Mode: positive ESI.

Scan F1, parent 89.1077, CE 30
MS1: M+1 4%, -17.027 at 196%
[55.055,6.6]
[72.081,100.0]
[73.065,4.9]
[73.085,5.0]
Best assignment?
Composition C4H13N2+; not identified further. Likely class: Organonitrogen compounds. Possibly formed in the source. RT 930 s.
Peak assignments: 72.081 = C4H10N+

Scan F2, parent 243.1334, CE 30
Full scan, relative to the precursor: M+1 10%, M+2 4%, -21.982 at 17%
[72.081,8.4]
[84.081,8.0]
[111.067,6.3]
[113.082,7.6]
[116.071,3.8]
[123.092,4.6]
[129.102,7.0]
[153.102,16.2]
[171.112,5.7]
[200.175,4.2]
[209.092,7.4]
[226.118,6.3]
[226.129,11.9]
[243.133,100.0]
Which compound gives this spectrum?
Composition C11H19N2O4+; not identified further. RT 920 s.
Peak assignments: 72.081 = C4H10N+; 84.081 = C5H10N+; 116.071 = C5H10NO2+; 123.092 = C7H11N2+; 129.102 = C6H13N2O+; 153.102 = C8H13N2O+; 171.112 = C8H15N2O2+; 209.092 = C10H13N2O3+; 243.133 = C11H19N2O4+ precursor

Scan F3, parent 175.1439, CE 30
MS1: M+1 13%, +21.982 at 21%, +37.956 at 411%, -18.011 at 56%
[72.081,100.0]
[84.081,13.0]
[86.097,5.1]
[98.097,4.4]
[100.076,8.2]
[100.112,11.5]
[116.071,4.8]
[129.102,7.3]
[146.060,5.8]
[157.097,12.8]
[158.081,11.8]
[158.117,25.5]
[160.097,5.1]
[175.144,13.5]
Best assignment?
Likely formula C8H18N2O2 ([M+H]+, ion C8H19N2O2+). RT 919 s.
Possible structures for C8H18N2O2 [M+H]+ (probability): 4-(4-aminobutylamino)butanoic acid, NCCCCNCCCC(=O)O (in silico): 10%; CC(O)CC(=O)NCCCCN (in silico): 3%; not listed: 87%
Peak assignments: 72.081 = C4H10N+; 84.081 = C5H10N+; 86.097 = C5H12N+; 98.097 = C6H12N+; 100.076 = C5H10NO+; 100.112 = C6H14N+; 116.071 = C5H10NO2+; 129.102 = C6H13N2O+; 158.117 = C8H16NO2+; 175.144 = C8H19N2O2+ precursor

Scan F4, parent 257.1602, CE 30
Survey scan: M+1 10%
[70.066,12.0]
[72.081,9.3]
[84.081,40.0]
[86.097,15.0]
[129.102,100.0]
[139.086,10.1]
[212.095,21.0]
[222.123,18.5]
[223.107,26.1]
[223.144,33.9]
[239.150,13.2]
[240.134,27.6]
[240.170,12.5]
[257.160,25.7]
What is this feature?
Composition C11H21N4O3+; not identified further. Likely class: Carboxylic acids and derivatives. RT 929 s.
Possible structures (probability): NCCCCC1NC(=O)C(CCC(N)=O)NC1=O as [M+H]+ (in silico): 6%; NC(=O)CCC(N)C(=O)NC1CCCCNC1=O as [M+H]+ (in silico): 5%; Gln-Lys, NCCCCC(NC(=O)C(N)CCC(N)=O)C(=O)O as [M+H-H2O]+: 4%; not listed: 85%
Peak assignments: 70.066 = C4H8N+; 72.081 = C4H10N+; 84.081 = C5H10N+; 86.097 = C5H12N+; 129.102 = C6H13N2O+; 139.086 = C7H11N2O+; 222.123 = C11H16N3O2+; 239.150 = C11H19N4O2+; 240.134 = C11H18N3O3+; 257.160 = C11H21N4O3+ precursor

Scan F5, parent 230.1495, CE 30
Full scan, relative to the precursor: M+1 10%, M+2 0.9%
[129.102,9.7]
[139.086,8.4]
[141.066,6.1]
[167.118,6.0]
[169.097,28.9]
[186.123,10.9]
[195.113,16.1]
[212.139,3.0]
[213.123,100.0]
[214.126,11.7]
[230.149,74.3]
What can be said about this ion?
Likely formula C10H19N3O3 ([M+H]+, ion C10H20N3O3+). RT 920 s.
Possible structures for C10H19N3O3 [M+H]+ (probability): CC(O)C1NC(=O)C(CCCCN)NC1=O (in silico): 15%; not listed: 85%
Peak assignments: 129.102 = C6H13N2O+; 139.086 = C7H11N2O+; 141.066 = C6H9N2O2+; 167.118 = C9H15N2O+; 169.097 = C8H13N2O2+; 186.123 = C8H16N3O2+; 195.113 = C10H15N2O2+; 213.123 = C10H17N2O3+; 230.149 = C10H20N3O3+ precursor

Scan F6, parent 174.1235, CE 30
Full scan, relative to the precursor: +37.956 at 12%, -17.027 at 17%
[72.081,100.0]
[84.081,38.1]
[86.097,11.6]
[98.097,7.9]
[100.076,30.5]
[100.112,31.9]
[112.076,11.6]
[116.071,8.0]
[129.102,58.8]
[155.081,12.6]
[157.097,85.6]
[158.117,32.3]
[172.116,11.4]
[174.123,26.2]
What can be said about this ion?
Composition C7H16N3O2+; not identified further. RT 925 s.
Peak assignments: 72.081 = C4H10N+; 84.081 = C5H10N+; 86.097 = C5H12N+; 98.097 = C6H12N+; 100.076 = C5H10NO+; 100.112 = C6H14N+; 112.076 = C6H10NO+; 116.071 = C5H10NO2+; 129.102 = C6H13N2O+; 157.097 = C7H13N2O2+; 174.123 = C7H16N3O2+ precursor

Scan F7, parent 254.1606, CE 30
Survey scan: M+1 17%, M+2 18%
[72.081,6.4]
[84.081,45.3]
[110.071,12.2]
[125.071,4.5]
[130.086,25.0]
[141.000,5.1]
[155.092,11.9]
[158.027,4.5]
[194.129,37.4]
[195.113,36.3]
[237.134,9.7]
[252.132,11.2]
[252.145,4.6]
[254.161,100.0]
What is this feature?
Likely formula C11H19N5O2 ([M+H]+, ion C11H20N5O2+). Likely class: Carboxylic acids and derivatives. RT 920 s.
Possible structures for C11H19N5O2 [M+H]+ (probability): Verpacamide A, NC(N)=NCCCC1NC(=O)C2CCCN2C1=O: 13%; not listed: 87%
Peak assignments: 72.081 = C4H10N+; 84.081 = C5H10N+; 110.071 = C5H8N3+; 125.071 = C6H9N2O+; 130.086 = C6H12NO2+; 155.092 = C6H11N4O+; 194.129 = C10H16N3O+; 195.113 = C10H15N2O2+; 254.161 = C11H20N5O2+ precursor

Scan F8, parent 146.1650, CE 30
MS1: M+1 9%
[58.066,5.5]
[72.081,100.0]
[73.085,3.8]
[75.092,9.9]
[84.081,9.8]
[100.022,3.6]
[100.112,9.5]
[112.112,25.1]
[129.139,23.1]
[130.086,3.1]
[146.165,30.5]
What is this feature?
Putatively spermidine (C7H19N3, [M+H]+): NCCCCNCCCN. (Organic nitrogen compounds > Organonitrogen compounds). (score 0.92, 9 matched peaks). RT 926 s.
Peak assignments: 58.066 = C3H8N+; 72.081 = C4H10N+ (*CCCCN); 75.092 = C3H11N2+; 129.139 = C7H17N2+; 146.165 = C7H20N3+ precursor

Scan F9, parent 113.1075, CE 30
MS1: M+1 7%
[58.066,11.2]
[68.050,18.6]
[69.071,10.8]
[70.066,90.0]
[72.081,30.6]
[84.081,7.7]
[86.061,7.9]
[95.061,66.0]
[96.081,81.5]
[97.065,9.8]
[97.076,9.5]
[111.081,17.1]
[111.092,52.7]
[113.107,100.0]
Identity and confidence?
Composition C6H13N2+; not identified further. RT 929 s.
Peak assignments: 58.066 = C3H8N+; 68.050 = C4H6N+; 69.071 = C5H9+; 70.066 = C4H8N+; 72.081 = C4H10N+; 84.081 = C5H10N+; 96.081 = C6H10N+; 97.076 = C5H9N2+; 113.107 = C6H13N2+ precursor

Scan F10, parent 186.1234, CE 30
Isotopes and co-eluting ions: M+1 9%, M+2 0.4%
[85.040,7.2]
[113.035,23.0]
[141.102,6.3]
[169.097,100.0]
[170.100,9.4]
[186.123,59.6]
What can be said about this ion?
Composition C8H16N3O2+; not identified further. RT 923 s.
Possible structures for C8H15N3O2 [M+H]+ (probability): NCCCCC1NC(=O)CNC1=O: 43%; not listed: 57%
Peak assignments: 85.040 = C3H5N2O+; 113.035 = C4H5N2O2+; 141.102 = C7H13N2O+; 169.097 = C8H13N2O2+; 186.123 = C8H16N3O2+ precursor

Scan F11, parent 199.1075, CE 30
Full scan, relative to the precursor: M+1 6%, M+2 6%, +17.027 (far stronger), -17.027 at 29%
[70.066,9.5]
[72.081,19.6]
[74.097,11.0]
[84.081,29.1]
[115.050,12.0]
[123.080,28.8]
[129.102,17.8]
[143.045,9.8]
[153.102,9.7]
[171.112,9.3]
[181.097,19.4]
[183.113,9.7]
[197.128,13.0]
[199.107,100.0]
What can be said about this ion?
Composition C9H15N2O3+; not identified further. RT 932 s.
Peak assignments: 70.066 = C4H8N+; 72.081 = C4H10N+; 74.097 = C4H12N+; 84.081 = C5H10N+; 115.050 = C4H7N2O2+; 123.080 = C8H11O+; 129.102 = C6H13N2O+; 143.045 = C5H7N2O3+; 153.102 = C8H13N2O+; 171.112 = C8H15N2O2+; 181.097 = C9H13N2O2+; 199.107 = C9H15N2O3+ precursor

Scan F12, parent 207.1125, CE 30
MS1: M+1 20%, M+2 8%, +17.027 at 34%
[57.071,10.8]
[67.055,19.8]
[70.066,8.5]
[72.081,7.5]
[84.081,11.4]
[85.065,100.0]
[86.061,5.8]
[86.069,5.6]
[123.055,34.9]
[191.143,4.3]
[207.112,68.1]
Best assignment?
Composition C11H15N2O2+; not identified further. RT 932 s.
Possible structures for C11H14N2O2 [M+H]+ (probability): N-(oxolan-2-ylmethyl)pyridine-2-carboxamide, O=C(NCC1CCCO1)c1ccccn1: 12%; not listed: 88%
Peak assignments: 57.071 = C4H9+; 67.055 = C5H7+; 70.066 = C4H8N+; 72.081 = C4H10N+; 84.081 = C5H10N+; 85.065 = C5H9O+; 86.061 = C4H8NO+; 123.055 = C6H7N2O+; 207.112 = C11H15N2O2+ precursor

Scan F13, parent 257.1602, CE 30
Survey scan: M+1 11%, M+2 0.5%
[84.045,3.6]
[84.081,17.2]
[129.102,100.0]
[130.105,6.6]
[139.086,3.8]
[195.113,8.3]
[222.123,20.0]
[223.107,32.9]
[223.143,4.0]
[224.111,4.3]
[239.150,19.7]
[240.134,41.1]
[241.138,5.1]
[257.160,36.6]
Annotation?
Composition C11H21N4O3+; not identified further. Likely class: Carboxylic acids and derivatives. RT 917 s.
Possible structures (probability): NCCCCC1NC(=O)C(CCC(N)=O)NC1=O as [M+H]+ (in silico): 6%; NC(=O)CCC(N)C(=O)NC1CCCCNC1=O as [M+H]+ (in silico): 5%; Gln-Lys, NCCCCC(NC(=O)C(N)CCC(N)=O)C(=O)O as [M+H-H2O]+: 4%; not listed: 85%
Peak assignments: 84.081 = C5H10N+; 129.102 = C6H13N2O+; 195.113 = C10H15N2O2+; 222.123 = C11H16N3O2+; 239.150 = C11H19N4O2+; 240.134 = C11H18N3O3+; 257.160 = C11H21N4O3+ precursor

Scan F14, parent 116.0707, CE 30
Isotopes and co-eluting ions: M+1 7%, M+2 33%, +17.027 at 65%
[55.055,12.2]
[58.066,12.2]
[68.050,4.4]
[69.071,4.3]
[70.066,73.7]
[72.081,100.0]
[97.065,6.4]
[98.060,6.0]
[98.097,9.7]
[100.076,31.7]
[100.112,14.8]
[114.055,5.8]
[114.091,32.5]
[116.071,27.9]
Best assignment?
Likely formula C5H9NO2 ([M+H]+, ion C5H10NO2+). RT 923 s.
Possible structures for C5H9NO2 [M+H]+ (probability): Proline, O=C(O)C1CCCN1: 6%; 2-(prop-1-enylamino)acetic acid, CC=CNCC(=O)O: 4%; not listed: 90%
Peak assignments: 55.055 = C4H7+; 58.066 = C3H8N+; 68.050 = C4H6N+; 70.066 = C4H8N+; 72.081 = C4H10N+; 98.060 = C5H8NO+; 116.071 = C5H10NO2+ precursor

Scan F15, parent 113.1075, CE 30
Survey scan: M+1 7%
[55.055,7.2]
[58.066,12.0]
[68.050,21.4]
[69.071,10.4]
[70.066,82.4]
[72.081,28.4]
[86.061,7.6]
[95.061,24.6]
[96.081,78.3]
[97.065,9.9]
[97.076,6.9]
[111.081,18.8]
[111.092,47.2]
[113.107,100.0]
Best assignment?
Composition C6H13N2+; not identified further. RT 917 s.
Peak assignments: 55.055 = C4H7+; 58.066 = C3H8N+; 68.050 = C4H6N+; 69.071 = C5H9+; 70.066 = C4H8N+; 72.081 = C4H10N+; 96.081 = C6H10N+; 97.076 = C5H9N2+; 113.107 = C6H13N2+ precursor

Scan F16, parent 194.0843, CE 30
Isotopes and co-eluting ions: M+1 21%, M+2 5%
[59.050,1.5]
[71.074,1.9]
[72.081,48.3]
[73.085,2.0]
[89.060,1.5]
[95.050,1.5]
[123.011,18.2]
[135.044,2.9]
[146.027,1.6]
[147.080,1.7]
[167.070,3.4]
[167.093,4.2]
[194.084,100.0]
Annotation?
Composition C7H16NO3S+; not identified further. Likely class: Organic sulfonic acids and derivatives. RT 913 s.
Possible structures (probability): C=C[N+](C)(C)CCCS(=O)(=O)O as [M]+ (in silico): 15%; 3-[2-hydroxypropyl(methyl)amino]propane-1-sulfonic acid, CC(O)CN(C)CCCS(=O)(=O)O as [M+H-H2O]+: 8%; C[N+](C)(CCO)CCCS(=O)(=O)[O-] as [M+H-H2O]+: 6%; not listed: 71%
Peak assignments: 72.081 = C4H10N+; 123.011 = C3H7O3S+; 194.084 = C7H16NO3S+ precursor

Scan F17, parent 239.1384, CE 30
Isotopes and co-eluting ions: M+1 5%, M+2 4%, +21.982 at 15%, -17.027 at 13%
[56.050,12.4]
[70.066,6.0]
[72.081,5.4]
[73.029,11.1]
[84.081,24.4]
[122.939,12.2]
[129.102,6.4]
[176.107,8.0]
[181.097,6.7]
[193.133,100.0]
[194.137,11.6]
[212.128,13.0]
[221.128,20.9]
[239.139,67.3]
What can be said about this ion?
Composition C12H19N2O3+; not identified further. RT 924 s.
Peak assignments: 56.050 = C3H6N+; 70.066 = C4H8N+; 72.081 = C4H10N+; 73.029 = C3H5O2+; 84.081 = C5H10N+; 129.102 = C6H13N2O+; 176.107 = C11H14NO+; 181.097 = C9H13N2O2+; 193.133 = C11H17N2O+; 212.128 = C11H18NO3+; 221.128 = C12H17N2O2+; 239.139 = C12H19N2O3+ precursor

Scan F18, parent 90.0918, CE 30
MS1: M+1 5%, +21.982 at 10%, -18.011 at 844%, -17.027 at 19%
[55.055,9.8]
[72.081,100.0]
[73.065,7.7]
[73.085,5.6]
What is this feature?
Likely formula C4H11NO ([M+H]+, ion C4H12NO+). Likely class: Organonitrogen compounds. RT 925 s.
Possible structures for C4H11NO [M+H]+ (probability): Dimethylethanolamine, CN(C)CCO: 35%; 4-Amino-1-butanol, NCCCCO: 9%; 3-aminobutan-2-ol, CC(N)C(C)O: 4%; not listed: 52%
Peak assignments: 55.055 = C4H7+; 72.081 = C4H10N+; 73.065 = C4H9O+

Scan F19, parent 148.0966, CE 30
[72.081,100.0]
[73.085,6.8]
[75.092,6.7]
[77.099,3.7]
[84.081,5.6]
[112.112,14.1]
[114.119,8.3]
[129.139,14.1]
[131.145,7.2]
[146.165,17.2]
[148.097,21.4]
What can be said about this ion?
Composition C6H14NO3+; not identified further. Likely class: Carboxylic acids and derivatives. RT 932 s.
Peak assignments: 72.081 = C4H10N+; 84.081 = C5H10N+; 148.097 = C6H14NO3+ precursor

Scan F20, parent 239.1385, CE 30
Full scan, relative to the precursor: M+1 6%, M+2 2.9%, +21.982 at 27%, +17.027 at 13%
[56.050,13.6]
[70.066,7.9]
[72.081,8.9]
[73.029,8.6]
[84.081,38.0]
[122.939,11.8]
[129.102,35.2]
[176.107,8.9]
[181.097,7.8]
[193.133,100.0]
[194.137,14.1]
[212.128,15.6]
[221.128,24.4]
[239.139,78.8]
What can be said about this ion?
Composition C12H19N2O3+; not identified further. Likely class: Carboxylic acids and derivatives. RT 913 s.
Peak assignments: 56.050 = C3H6N+; 70.066 = C4H8N+; 72.081 = C4H10N+; 73.029 = C3H5O2+; 84.081 = C5H10N+; 129.102 = C6H13N2O+; 176.107 = C11H14NO+; 181.097 = C9H13N2O2+; 193.133 = C11H17N2O+; 212.128 = C11H18NO3+; 221.128 = C12H17N2O2+; 239.139 = C12H19N2O3+ precursor

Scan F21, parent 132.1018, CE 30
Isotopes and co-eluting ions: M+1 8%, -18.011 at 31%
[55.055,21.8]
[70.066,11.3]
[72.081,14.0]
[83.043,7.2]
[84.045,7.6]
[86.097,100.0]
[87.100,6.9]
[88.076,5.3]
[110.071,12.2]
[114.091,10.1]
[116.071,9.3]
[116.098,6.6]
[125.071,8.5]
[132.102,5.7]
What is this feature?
Likely formula C6H13NO2 ([M+H]+, ion C6H14NO2+). Likely class: Carboxylic acids and derivatives. RT 926 s.
Possible structures for C6H13NO2 [M+H]+ (probability): Leucine, CC(C)CC(N)C(=O)O: 28%; Isoleucine, CCC(C)C(N)C(=O)O: 10%; not listed: 62%
Peak assignments: 55.055 = C4H7+; 70.066 = C4H8N+; 72.081 = C4H10N+; 84.045 = C4H6NO+; 86.097 = C5H12N+; 88.076 = C4H10NO+; 114.091 = C6H12NO+; 116.071 = C5H10NO2+; 132.102 = C6H14NO2+ precursor

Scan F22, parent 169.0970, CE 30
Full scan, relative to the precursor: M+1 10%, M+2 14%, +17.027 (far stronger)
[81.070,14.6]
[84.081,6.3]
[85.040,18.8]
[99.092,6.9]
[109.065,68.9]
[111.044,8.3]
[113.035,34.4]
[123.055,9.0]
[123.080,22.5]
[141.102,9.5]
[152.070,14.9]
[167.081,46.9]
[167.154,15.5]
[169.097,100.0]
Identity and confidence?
Composition C8H13N2O2+; not identified further. Possibly formed in the source. RT 933 s.
Peak assignments: 81.070 = C6H9+; 84.081 = C5H10N+; 85.040 = C3H5N2O+; 99.092 = C5H11N2+; 109.065 = C7H9O+; 111.044 = C6H7O2+; 113.035 = C4H5N2O2+; 123.055 = C6H7N2O+; 141.102 = C7H13N2O+; 152.070 = C8H10NO2+; 169.097 = C8H13N2O2+ precursor

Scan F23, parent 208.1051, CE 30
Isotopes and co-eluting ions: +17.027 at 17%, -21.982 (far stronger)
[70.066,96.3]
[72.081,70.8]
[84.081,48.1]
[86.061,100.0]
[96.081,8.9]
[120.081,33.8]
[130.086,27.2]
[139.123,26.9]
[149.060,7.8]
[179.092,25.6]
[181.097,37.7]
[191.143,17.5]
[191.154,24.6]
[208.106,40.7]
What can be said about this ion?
Composition C8H15N3NaO2+; not identified further. This ion alone may not settle the call. RT 916 s.
Peak assignments: 70.066 = C4H8N+; 72.081 = C4H10N+; 84.081 = C5H10N+; 86.061 = C4H8NO+; 96.081 = C6H10N+; 120.081 = C8H10N+; 130.086 = C6H12NO2+; 139.123 = C8H15N2+; 208.106 = C8H15N3NaO2+ precursor

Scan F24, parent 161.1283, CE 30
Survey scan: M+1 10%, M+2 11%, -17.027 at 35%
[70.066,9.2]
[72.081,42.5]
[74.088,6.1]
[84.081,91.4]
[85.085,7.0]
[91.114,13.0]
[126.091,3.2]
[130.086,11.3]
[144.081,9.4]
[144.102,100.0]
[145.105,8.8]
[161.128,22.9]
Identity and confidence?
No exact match. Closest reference: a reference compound, CC(NCCCN)C(=O)O ([M+H]+ 147.1128), shifted by +14.0157 (+CH2). So [M+H]+ of C7H16N2O2. The formula is firmer than the structure. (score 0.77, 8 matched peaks). RT 930 s.
Peak assignments: 72.081 = C4H10N+; 84.081 = C5H10N+; 130.086 = C6H12NO2+; 144.102 = C7H14NO2+; 161.128 = C7H17N2O2+ precursor

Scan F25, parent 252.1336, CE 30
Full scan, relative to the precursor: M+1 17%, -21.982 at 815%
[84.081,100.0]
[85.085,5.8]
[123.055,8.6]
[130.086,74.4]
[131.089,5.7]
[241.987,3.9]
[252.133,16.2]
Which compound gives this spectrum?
No confident match or formula. RT 923 s.

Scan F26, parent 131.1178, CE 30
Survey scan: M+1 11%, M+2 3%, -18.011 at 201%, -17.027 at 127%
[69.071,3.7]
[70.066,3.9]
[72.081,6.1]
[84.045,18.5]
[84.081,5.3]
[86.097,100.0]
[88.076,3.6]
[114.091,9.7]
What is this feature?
Composition C6H15N2O+; not identified further. RT 922 s.
Peak assignments: 72.081 = C4H10N+; 84.081 = C5H10N+; 86.097 = C5H12N+; 114.091 = C6H12NO+

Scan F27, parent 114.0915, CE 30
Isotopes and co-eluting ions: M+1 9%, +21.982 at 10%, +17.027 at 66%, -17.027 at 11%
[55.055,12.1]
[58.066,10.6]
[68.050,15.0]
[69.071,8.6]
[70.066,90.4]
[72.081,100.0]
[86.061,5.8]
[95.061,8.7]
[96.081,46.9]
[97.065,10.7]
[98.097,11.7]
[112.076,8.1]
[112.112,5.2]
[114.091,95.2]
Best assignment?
Composition C6H12NO+; not identified further. RT 916 s.
Peak assignments: 55.055 = C4H7+; 58.066 = C3H8N+; 68.050 = C4H6N+; 69.071 = C5H9+; 70.066 = C4H8N+; 72.081 = C4H10N+; 86.061 = C4H8NO+; 96.081 = C6H10N+; 97.065 = C6H9O+; 114.091 = C6H12NO+ precursor

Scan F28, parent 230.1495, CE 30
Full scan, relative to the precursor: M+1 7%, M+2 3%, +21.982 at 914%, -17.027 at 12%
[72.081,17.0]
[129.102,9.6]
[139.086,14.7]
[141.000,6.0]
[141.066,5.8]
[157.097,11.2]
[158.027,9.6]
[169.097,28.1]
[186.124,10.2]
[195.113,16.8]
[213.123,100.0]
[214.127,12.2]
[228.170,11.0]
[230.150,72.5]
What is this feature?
Likely formula C10H19N3O3 ([M+H]+, ion C10H20N3O3+). RT 932 s.
Possible structures for C10H19N3O3 [M+H]+ (probability): CC(O)C1NC(=O)C(CCCCN)NC1=O (in silico): 15%; not listed: 85%
Peak assignments: 72.081 = C4H10N+; 129.102 = C6H13N2O+; 139.086 = C7H11N2O+; 141.066 = C6H9N2O2+; 157.097 = C7H13N2O2+; 169.097 = C8H13N2O2+; 186.124 = C8H16N3O2+; 195.113 = C10H15N2O2+; 213.123 = C10H17N2O3+; 230.150 = C10H20N3O3+ precursor

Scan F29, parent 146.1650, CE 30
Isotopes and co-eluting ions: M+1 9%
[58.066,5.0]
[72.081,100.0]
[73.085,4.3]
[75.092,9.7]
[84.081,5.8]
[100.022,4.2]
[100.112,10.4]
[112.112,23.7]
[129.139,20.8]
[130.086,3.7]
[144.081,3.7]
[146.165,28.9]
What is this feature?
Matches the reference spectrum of spermidine. Formula C7H19N3, ion [M+H]+, structure NCCCCNCCCN. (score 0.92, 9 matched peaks). RT 914 s.
Peak assignments: 58.066 = C3H8N+; 72.081 = C4H10N+ (*CCCCN); 75.092 = C3H11N2+; 129.139 = C7H17N2+; 146.165 = C7H20N3+ precursor

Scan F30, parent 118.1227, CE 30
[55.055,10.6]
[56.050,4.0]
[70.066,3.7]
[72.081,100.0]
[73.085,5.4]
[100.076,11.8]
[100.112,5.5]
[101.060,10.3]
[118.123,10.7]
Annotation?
Likely formula C6H15NO ([M+H]+, ion C6H16NO+). Likely class: Organonitrogen compounds. RT 926 s.
Possible structures for C6H15NO [M+H]+ (probability): N,N-Diethylethanolamine, CCN(CC)CCO: 29%; not listed: 71%
Peak assignments: 55.055 = C4H7+; 72.081 = C4H10N+; 100.112 = C6H14N+; 118.123 = C6H16NO+ precursor

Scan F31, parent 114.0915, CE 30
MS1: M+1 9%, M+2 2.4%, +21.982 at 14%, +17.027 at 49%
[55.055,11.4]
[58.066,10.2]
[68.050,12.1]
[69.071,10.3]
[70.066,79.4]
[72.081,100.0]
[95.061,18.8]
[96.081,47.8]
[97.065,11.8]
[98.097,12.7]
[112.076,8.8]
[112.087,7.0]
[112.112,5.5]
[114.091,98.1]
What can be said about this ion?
Composition C6H12NO+; not identified further. RT 928 s.
Peak assignments: 55.055 = C4H7+; 58.066 = C3H8N+; 68.050 = C4H6N+; 69.071 = C5H9+; 70.066 = C4H8N+; 72.081 = C4H10N+; 96.081 = C6H10N+; 97.065 = C6H9O+; 114.091 = C6H12NO+ precursor

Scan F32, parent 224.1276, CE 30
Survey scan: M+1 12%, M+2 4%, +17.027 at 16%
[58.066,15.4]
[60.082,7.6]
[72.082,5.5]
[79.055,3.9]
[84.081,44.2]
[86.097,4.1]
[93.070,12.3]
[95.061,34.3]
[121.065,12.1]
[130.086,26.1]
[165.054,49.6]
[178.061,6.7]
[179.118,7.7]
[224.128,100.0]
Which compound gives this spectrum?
Composition C12H18NO3+; not identified further. RT 921 s.
Peak assignments: 58.066 = C3H8N+; 60.082 = C3H10N+; 72.082 = C4H10N+; 79.055 = C6H7+; 84.081 = C5H10N+; 86.097 = C5H12N+; 93.070 = C7H9+; 121.065 = C8H9O+; 130.086 = C6H12NO2+; 165.054 = C9H9O3+; 224.128 = C12H18NO3+ precursor

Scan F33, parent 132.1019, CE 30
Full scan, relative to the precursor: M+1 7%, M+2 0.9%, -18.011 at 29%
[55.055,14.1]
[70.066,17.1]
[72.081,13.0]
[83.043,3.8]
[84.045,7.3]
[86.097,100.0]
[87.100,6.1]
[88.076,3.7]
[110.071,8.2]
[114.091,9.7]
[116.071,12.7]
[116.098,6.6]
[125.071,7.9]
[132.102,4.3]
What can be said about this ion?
Likely formula C6H13NO2 ([M+H]+, ion C6H14NO2+). Likely class: Carboxylic acids and derivatives. RT 915 s.
Possible structures for C6H13NO2 [M+H]+ (probability): Leucine, CC(C)CC(N)C(=O)O: 29%; Isoleucine, CCC(C)C(N)C(=O)O: 10%; not listed: 61%
Peak assignments: 55.055 = C4H7+; 70.066 = C4H8N+; 72.081 = C4H10N+; 84.045 = C4H6NO+; 86.097 = C5H12N+; 114.091 = C6H12NO+; 116.071 = C5H10NO2+; 132.102 = C6H14NO2+ precursor

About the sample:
Source: Mus musculus gut microbiota
Acquired on: Thermo Q Exactive Orbitrap
This injection: material: culture medium of fecal microbiota; time: 24 h; method: HILIC positive mode; treatment: 13C-cellulose; dose: 4 g/L; chromatography: HILIC; SeQuant ZIC-HILIC (150 x 2.1mm, 5um)
Study: Analysis of metabolites in gut microbioal culture media and microbial cells
